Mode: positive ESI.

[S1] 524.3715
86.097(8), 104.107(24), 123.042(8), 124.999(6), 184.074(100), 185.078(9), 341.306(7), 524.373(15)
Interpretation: LPC 18:0, C26H54NO7P, [M+H]+; lysophosphatidylcholine by its class-specific fragments. Observed at 7.2 min.
Peak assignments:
  524.373 C26H55NO7P+ precursor
  341.306 C21H41O3+
  184.074 C5H15NO4P+
  124.999 C2H6O4P+
  104.107 C5H14NO+
  86.097 C5H12N+

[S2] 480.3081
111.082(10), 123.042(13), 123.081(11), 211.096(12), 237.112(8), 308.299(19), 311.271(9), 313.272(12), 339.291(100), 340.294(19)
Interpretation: [M+H]+ of LPE 18:1, C23H46NO7P (rule-based lipid annotation). Observed at 6.6 min.
Peak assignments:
  339.291 C21H39O3+
  313.272 C19H37O3+
  211.096 C11H15O4+
  123.081 C8H11O+
  111.082 C7H11O+

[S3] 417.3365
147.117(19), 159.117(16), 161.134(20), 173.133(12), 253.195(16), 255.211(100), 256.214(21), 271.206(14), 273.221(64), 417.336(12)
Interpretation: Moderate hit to Tigogenin, CC1CCC2(OC1)OC1CC3C4CCC5CC(O)CCC5(C)C4CCC3(C)C1C2C; C27H44O3 as [M+H]+. The formula is firmer than the structure. Class: Prenol lipids. Observed at 8.3 min.
Peak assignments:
  417.336 C27H45O3+ precursor
  273.221 C19H29O+
  255.211 C19H27+
  173.133 C13H17+
  159.117 C12H15+
  147.117 C11H15+

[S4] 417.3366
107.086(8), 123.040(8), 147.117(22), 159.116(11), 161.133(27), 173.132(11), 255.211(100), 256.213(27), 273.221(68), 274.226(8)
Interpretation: C27H44O3, [M+H]+: Tigogenin or an isomer (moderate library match). CC1CCC2(OC1)OC1CC3C4CCC5CC(O)CCC5(C)C4CCC3(C)C1C2C. (Lipids and lipid-like molecules > Prenol lipids). Observed at 8.0 min.
Peak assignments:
  273.221 C19H29O+
  255.211 C19H27+
  173.132 C13H17+
  161.133 C12H17+
  159.116 C12H15+
  147.117 C11H15+

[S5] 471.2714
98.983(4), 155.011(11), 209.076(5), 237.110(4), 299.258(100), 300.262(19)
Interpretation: Lipid LPG 15:0 (C21H43O9P, [M+H]+); chains and positions are not fixed. Observed at 6.3 min.
Peak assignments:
  299.258 C18H35O3+
  155.011 C3H8O5P+
  98.983 H4O4P+

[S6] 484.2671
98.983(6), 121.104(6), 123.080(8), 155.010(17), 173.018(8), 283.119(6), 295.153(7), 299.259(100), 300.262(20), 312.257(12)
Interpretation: Ion formula C21H43NO9P+; adduct and structure open. Likely class: Glycerophospholipids. Observed at 6.0 min.
Peak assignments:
  299.259 C18H35O3+
  155.010 C3H8O5P+
  123.080 C8H11O+

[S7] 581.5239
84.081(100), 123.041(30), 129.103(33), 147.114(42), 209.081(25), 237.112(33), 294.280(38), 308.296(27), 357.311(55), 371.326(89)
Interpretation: Likely formula C35H68N2O4 ([M+H]+, ion C35H69N2O4+). Likely class: Carboxylic acids and derivatives. Observed at 9.6 min.
Ranked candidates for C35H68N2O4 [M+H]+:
  CCCCCCCCCCCCCCC(=O)NCCCCC(NC(=O)CCCCCCCCCCCCC)C(=O)O (in silico) 0.08
  CCCCCCCCCCCCCCC(=O)NC(CCCCNC(=O)CCCCCCCCCCCCC)C(=O)O (in silico) 0.07
  something else 0.85
Peak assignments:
  371.326 C21H43N2O3+
  357.311 C20H41N2O3+
  308.296 C20H38NO+
  294.280 C19H36NO+
  147.114 C6H15N2O2+
  129.103 C6H13N2O+
  84.081 C5H10N+

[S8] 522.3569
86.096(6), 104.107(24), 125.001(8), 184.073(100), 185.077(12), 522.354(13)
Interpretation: [M+H]+ of LPC 18:1, C26H52NO7P (rule-based lipid annotation). Observed at 6.7 min.
Peak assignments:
  522.354 C26H53NO7P+ precursor
  184.073 C5H15NO4P+
  104.107 C5H14NO+
  86.096 C5H12N+

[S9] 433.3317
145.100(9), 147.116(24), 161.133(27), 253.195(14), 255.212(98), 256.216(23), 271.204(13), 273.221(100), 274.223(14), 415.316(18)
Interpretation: Likely formula C27H44O4 ([M+H]+, ion C27H45O4+). Observed at 6.6 min.
Peak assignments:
  273.221 C19H29O+
  271.204 C19H27O+
  255.212 C19H27+
  161.133 C12H17+
  147.116 C11H15+
  145.100 C11H13+

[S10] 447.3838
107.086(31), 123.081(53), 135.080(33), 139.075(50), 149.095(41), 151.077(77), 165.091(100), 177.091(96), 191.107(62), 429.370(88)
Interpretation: Ion formula C29H51O3+; adduct and structure open. Observed at 9.0 min.
Peak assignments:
  429.370 C29H49O2+ (loss of H2O)
  191.107 C12H15O2+
  165.091 C10H13O2+
  151.077 C9H11O2+
  149.095 C10H13O+
  139.075 C8H11O2+
  135.080 C9H11O+
  123.081 C8H11O+
  107.086 C8H11+

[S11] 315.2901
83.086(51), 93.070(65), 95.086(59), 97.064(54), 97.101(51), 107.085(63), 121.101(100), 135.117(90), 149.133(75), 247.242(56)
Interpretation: Likely formula C19H38O3 ([M+H]+, ion C19H39O3+). Likely class: Fatty Acyls. Observed at 8.0 min.
Peak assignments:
  247.242 C18H31+ (loss of CH8O3)
  149.133 C11H17+
  135.117 C10H15+
  121.101 C9H13+
  107.085 C8H11+
  97.101 C7H13+
  97.064 C6H9O+
  95.086 C7H11+
  93.070 C7H9+
  83.086 C6H11+

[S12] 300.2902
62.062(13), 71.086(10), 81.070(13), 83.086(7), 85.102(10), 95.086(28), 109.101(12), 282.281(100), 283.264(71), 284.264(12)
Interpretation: Formula C18H37NO2, ion [M+H]+. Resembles Palmitoylethanolamide (CCCCCCCCCCCCCCCC(=O)NCCO) but not peak for peak; possibly an isomer. Branching and double-bond position are not determined by this spectrum. Belongs to Organic acids and derivatives / Carboximidic acids and derivatives. Observed at 7.4 min.
Peak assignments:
  283.264 C18H35O2+ (loss of NH3)
  282.281 C18H36NO+ (loss of H2O)
  85.102 C6H13+
  71.086 C5H11+

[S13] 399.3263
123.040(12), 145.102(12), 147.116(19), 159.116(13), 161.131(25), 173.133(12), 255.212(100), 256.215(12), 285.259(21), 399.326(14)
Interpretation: Ion formula C27H43O2+; adduct and structure open. Observed at 8.4 min.
Peak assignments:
  399.326 C27H43O2+ precursor
  285.259 C21H33+
  255.212 C19H27+
  173.133 C13H17+
  159.116 C12H15+
  147.116 C11H15+
  145.102 C11H13+

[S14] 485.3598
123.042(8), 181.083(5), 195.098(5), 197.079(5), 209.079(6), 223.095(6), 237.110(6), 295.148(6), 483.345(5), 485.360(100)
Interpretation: Ion formula C29H50NaO4+; adduct and structure open. Another ion of the same compound would help confirm this. Observed at 9.3 min.

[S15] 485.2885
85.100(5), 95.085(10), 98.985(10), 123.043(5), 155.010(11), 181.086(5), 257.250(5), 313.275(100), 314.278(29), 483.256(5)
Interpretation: Level 3: C22H45O9P | [M+H]+ | LPG 16:0 or isomer. Compound class: lysophosphatidylglycerol. Observed at 6.6 min.
Peak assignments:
  313.275 C19H37O3+
  155.010 C3H8O5P+

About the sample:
Species: Ceratotherium simum simum
Instrument: maXis
Study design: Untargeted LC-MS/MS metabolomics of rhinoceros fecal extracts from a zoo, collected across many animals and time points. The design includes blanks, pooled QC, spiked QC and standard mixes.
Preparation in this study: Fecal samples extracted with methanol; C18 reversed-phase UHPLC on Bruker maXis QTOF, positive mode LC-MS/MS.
Extract: methanol
Method: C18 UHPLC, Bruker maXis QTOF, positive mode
Material: feces
Data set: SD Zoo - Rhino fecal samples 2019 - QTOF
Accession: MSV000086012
